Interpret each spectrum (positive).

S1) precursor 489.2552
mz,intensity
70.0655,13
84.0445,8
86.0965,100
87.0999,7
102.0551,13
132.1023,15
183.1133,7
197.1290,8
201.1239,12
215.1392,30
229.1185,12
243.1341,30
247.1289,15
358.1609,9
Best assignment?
Likely formula C21H36N4O9 ([M+H]+, ion C21H37N4O9+). Likely class: Polypeptides. Confidence 0.97. tR 147 s.
Annotated peaks: 70.0655: C4H8N+; 84.0445: C4H6NO+; 86.0965: C5H12N+; 102.0551: C4H8NO2+; 132.1023: C6H14NO2+; 183.1133: C9H15N2O2+; 197.1290: C10H17N2O2+; 201.1239: C9H17N2O3+; 215.1392: C10H19N2O3+; 229.1185: C10H17N2O4+; 243.1341: C11H19N2O4+; 247.1289: C10H19N2O5+; 358.1609: C15H24N3O7+ (C6H13NO2 lost)

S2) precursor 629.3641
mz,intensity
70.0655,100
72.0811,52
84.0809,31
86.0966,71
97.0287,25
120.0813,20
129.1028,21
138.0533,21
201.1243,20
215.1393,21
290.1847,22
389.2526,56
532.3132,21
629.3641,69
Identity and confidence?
Likely formula C30H50N6O7 ([M+Na]+, ion C30H50N6NaO7+). Confidence 0.95. tR 153 s.
Annotated peaks: 70.0655: C4H8N+; 72.0811: C4H10N+; 84.0809: C5H10N+; 86.0966: C5H12N+; 97.0287: C5H5O2+; 120.0813: C8H10N+; 129.1028: C6H13N2O+; 138.0533: C5H9NNaO2+; 201.1243: C9H17N2O3+; 215.1393: C10H19N2O3+; 290.1847: C14H25N3NaO2+; 629.3641: precursor

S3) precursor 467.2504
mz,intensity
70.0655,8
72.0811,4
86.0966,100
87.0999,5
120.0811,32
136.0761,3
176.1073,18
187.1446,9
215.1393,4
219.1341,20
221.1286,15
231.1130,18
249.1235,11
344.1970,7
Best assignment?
Likely formula C22H34N4O7 ([M+H]+, ion C22H35N4O7+). Likely class: Polypeptides. Confidence 1.00. tR 149 s.
Annotated peaks: 70.0655: C4H8N+; 86.0966: C5H12N+; 120.0811: C8H10N+; 176.1073: C11H14NO+; 187.1446: C9H19N2O2+; 215.1393: C10H19N2O3+; 219.1341: C9H19N2O4+; 221.1286: C12H17N2O2+; 231.1130: C13H15N2O2+; 249.1235: C13H17N2O3+; 344.1970: C19H26N3O3+ (C3H9NO4 lost)
Structure candidates for C22H34N4O7 [M+H]+, most likely first: 0.15 CCC(C)C(NC(=O)C(NC(=O)C(N)Cc1ccccc1)C(C)O)C(=O)NC(CO)C(=O)O (in silico); 0.85 other

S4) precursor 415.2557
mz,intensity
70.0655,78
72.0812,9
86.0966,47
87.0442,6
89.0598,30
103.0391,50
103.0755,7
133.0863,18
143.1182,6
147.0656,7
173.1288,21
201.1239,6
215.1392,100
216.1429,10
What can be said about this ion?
Likely formula C19H34N4O6 ([M+H]+, ion C19H35N4O6+). Confidence 0.98. tR 149 s.
Annotated peaks: 70.0655: C4H8N+; 72.0812: C4H10N+; 86.0966: C5H12N+; 87.0442: C4H7O2+; 89.0598: C4H9O2+; 103.0391: C4H7O3+; 103.0755: C5H11O2+; 133.0863: C6H13O3+; 143.1182: C7H15N2O+; 147.0656: C6H11O4+; 173.1288: C8H17N2O2+; 201.1239: C9H17N2O3+; 215.1392: C10H19N2O3+

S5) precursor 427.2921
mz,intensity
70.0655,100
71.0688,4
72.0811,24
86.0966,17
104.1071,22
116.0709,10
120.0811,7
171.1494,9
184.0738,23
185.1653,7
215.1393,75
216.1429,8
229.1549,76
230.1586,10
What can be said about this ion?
Likely formula C21H38N4O5 ([M+H]+, ion C21H39N4O5+). Likely class: Polypeptides. Confidence 0.97. tR 155 s.
Annotated peaks: 70.0655: C4H8N+; 72.0811: C4H10N+; 86.0966: C5H12N+; 104.1071: C5H14NO+; 116.0709: C5H10NO2+; 120.0811: C8H10N+; 171.1494: C9H19N2O+; 185.1653: C10H21N2O+; 215.1393: C10H19N2O3+; 229.1549: C11H21N2O3+ (C10H18N2O2 lost)

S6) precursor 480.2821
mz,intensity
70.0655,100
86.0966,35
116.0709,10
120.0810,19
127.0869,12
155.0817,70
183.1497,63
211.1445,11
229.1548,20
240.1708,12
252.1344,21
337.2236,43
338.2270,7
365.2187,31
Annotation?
Likely formula C23H37N5O6 ([M+H]+, ion C23H38N5O6+). Confidence 0.99. tR 150 s.
Annotated peaks: 70.0655: C4H8N+; 86.0966: C5H12N+; 116.0709: C5H10NO2+; 120.0810: C8H10N+; 127.0869: C6H11N2O+; 155.0817: C7H11N2O2+; 183.1497: C10H19N2O+; 211.1445: C11H19N2O2+; 229.1548: C11H21N2O3+; 240.1708: C12H22N3O2+; 252.1344: C12H18N3O3+; 337.2236: C17H29N4O3+ (C6H9NO3 lost); 365.2187: C18H29N4O4+ (C5H9NO2 lost)
Structure candidates for C23H37N5O6 [M+H]+, most likely first: 0.45 CCC(C)C(NC(=O)C1CCCN1C(=O)CNC(=O)C1CCCN1)C(=O)N1CCCC1C(=O)O; 0.05 CC(C)CC(NC(=O)C1CCCN1C(=O)CNC(=O)C1CCCN1)C(=O)N1CCCC1C(=O)O (in silico); 0.50 other

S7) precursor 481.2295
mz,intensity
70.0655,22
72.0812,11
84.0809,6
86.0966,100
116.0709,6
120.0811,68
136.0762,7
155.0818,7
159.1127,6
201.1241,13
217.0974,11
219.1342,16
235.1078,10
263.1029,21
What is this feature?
Likely formula C22H32N4O8 ([M+H]+, ion C22H33N4O8+). Likely class: Polypeptides. Confidence 0.97. tR 153 s.
Annotated peaks: 70.0655: C4H8N+; 72.0812: C4H10N+; 84.0809: C5H10N+; 86.0966: C5H12N+; 116.0709: C5H10NO2+; 120.0811: C8H10N+; 136.0762: C8H10NO+; 155.0818: C7H11N2O2+; 159.1127: C7H15N2O2+; 201.1241: C9H17N2O3+; 217.0974: C12H13N2O2+; 219.1342: C9H19N2O4+; 235.1078: C12H15N2O3+; 263.1029: C13H15N2O4+
Structure candidates for C22H32N4O8 [M+H]+, most likely first: 0.10 CC(C)CC(NC(=O)C(CC(=O)O)NC(=O)C(N)Cc1ccccc1)C(=O)NC(CO)C(=O)O (in silico); 0.90 other

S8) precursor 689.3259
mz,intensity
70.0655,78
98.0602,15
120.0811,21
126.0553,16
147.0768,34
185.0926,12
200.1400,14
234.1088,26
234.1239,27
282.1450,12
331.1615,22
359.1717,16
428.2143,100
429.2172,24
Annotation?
Likely formula C31H44N8O10 ([M+H]+, ion C31H45N8O10+). Confidence 0.96. tR 149 s.
Annotated peaks: 70.0655: C4H8N+; 98.0602: C5H8NO+; 120.0811: C8H10N+; 126.0553: C6H8NO2+; 147.0768: C5H11N2O3+; 185.0926: C8H13N2O3+; 200.1400: C9H18N3O2+; 234.1088: C8H16N3O5+; 234.1239: C12H16N3O2+; 282.1450: C13H20N3O4+; 428.2143: C18H30N5O7+

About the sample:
Species: Homo sapiens
Mass spectrometer: Q Exactive
Study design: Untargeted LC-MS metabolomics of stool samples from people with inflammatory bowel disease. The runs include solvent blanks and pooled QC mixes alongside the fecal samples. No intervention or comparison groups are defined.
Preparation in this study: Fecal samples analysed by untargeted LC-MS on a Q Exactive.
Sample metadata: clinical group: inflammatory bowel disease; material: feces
Project: IBD Stool Samples Metabolomics
Keywords: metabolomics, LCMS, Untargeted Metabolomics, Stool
